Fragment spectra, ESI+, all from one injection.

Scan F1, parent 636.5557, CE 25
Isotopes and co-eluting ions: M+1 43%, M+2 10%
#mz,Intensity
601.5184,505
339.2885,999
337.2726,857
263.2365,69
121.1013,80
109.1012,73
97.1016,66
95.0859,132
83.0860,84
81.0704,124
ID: Lipid: DG 18:1_18:2 (C39H70O5, [M+NH4]+). Double-bond positions are not determined. Elutes at 669 s.
Fragment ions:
  601.5184 C39H69O4+ (H2O + NH3 lost)
  339.2885 C21H39O3+
  263.2365 C18H31O+
  121.1013 C9H13+
  109.1012 C8H13+
  97.1016 C7H13+
  95.0859 C7H11+
  83.0860 C6H11+
  81.0704 C6H9+

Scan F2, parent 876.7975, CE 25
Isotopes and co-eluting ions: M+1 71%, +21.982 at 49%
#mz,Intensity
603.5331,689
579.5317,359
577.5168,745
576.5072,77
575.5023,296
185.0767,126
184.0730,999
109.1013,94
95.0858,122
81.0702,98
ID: [M+NH4]+ of TG 52:2, C55H102O6 (rule-based lipid annotation). Elutes at 674 s.
Fragment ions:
  575.5023 C37H67O4+
  109.1013 C8H13+
  95.0858 C7H11+
  81.0702 C6H9+

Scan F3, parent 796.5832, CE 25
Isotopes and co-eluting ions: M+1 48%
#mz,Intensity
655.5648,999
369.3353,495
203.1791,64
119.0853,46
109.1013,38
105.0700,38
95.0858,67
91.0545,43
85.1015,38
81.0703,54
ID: Fragments are those of a phosphatidylethanolamine. Mass fits PE 40:4, C45H82NO8P, as [M+H]+. Sum composition; the individual chains are not resolved. Elutes at 674 s.
Fragment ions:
  655.5648 C43H75O4+
  203.1791 C15H23+
  119.0853 C9H11+
  95.0858 C7H11+
  91.0545 C7H7+
  81.0703 C6H9+

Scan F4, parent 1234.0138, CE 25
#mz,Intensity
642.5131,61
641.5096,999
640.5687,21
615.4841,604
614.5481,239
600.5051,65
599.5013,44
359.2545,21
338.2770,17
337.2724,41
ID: Unknown. Elutes at 675 s.

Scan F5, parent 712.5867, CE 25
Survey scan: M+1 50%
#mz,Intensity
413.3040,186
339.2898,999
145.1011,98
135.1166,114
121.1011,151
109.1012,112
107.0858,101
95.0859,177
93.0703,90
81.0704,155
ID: diacylglycerol; DG 18:1_24:6; C45H74O5; [M+NH4]+. Chain lengths come from the fragments; sn-positions and double-bond positions are open. Elutes at 675 s.
Fragment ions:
  413.3040 C27H41O3+
  339.2898 C21H39O3+
  145.1011 C11H13+
  135.1166 C10H15+
  121.1011 C9H13+
  109.1012 C8H13+
  107.0858 C8H11+
  95.0859 C7H11+
  93.0703 C7H9+
  81.0704 C6H9+

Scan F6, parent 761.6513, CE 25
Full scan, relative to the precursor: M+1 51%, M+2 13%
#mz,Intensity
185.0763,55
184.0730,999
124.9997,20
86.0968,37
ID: Ion C43H90N2O6P+, likely [M+H]+ of C43H89N2O6P; structure open. Likely class: Sphingolipids. Estimated probability 0.95. Elutes at 675 s.
Fragment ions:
  184.0730 C5H15NO4P+

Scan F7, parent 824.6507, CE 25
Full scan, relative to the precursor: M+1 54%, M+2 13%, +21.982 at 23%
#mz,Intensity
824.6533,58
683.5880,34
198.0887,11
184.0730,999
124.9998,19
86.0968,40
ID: [M+H]+ of PC O-40:4, C48H90NO7P (rule-based lipid annotation). Elutes at 678 s.
Fragment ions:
  824.6533 precursor
  184.0730 C5H15NO4P+
  86.0968 C5H12N+

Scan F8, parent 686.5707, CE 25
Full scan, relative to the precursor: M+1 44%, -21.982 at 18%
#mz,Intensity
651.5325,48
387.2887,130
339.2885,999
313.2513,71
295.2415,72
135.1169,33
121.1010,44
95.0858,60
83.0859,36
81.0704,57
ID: DG 18:1_22:5, C43H72O5, [M+NH4]+; diacylglycerol by its class-specific fragments. Double-bond positions are not determined. Elutes at 678 s.
Fragment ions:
  387.2887 C25H39O3+
  339.2885 C21H39O3+
  295.2415 C22H31+
  121.1010 C9H13+
  95.0858 C7H11+
  81.0704 C6H9+

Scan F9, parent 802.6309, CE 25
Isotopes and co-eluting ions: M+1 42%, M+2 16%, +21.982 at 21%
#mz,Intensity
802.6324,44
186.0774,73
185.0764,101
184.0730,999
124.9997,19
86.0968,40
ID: Level 3: PC 37:1 | C45H88NO8P | [M+H]+. Elutes at 679 s.
Fragment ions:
  802.6324 precursor
  184.0730 C5H15NO4P+

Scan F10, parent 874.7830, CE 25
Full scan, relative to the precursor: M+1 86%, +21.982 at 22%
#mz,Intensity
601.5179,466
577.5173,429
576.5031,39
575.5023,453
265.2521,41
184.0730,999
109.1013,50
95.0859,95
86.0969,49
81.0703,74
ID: Level 3: TG 52:3 | C55H100O6 | [M+NH4]+. Only the total of carbons and double bonds is known. Elutes at 679 s.
Fragment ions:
  601.5179 C39H69O4+
  575.5023 C37H67O4+
  265.2521 C18H33O+
  109.1013 C8H13+
  95.0859 C7H11+
  81.0703 C6H9+

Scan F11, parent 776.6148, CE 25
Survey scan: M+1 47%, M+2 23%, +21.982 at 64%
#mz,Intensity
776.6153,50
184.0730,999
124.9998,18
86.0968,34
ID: Lipid PC 35:0 (C43H86NO8P, [M+H]+); chains and positions are not fixed. Estimated probability 1.00. Elutes at 680 s.
Fragment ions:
  776.6153 precursor
  184.0730 C5H15NO4P+

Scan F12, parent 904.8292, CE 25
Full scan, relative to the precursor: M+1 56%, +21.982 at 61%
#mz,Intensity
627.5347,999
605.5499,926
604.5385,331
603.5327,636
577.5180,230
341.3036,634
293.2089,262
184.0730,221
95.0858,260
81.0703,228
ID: Level 3: TG 54:2 | C57H106O6 | [M+NH4]+. Sum composition; the individual chains are not resolved. Elutes at 681 s.
Fragment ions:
  605.5499 C39H73O4+
  577.5180 C37H69O4+
  95.0858 C7H11+
  81.0703 C6H9+

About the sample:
Species: Mus musculus
Acquired on: Thermo Q Exactive Plus Orbitrap
Method: positive mode, reversed phase C18
Treatment: 24 h fasting, no NAC
Genotype: wild type
Material: liver
Run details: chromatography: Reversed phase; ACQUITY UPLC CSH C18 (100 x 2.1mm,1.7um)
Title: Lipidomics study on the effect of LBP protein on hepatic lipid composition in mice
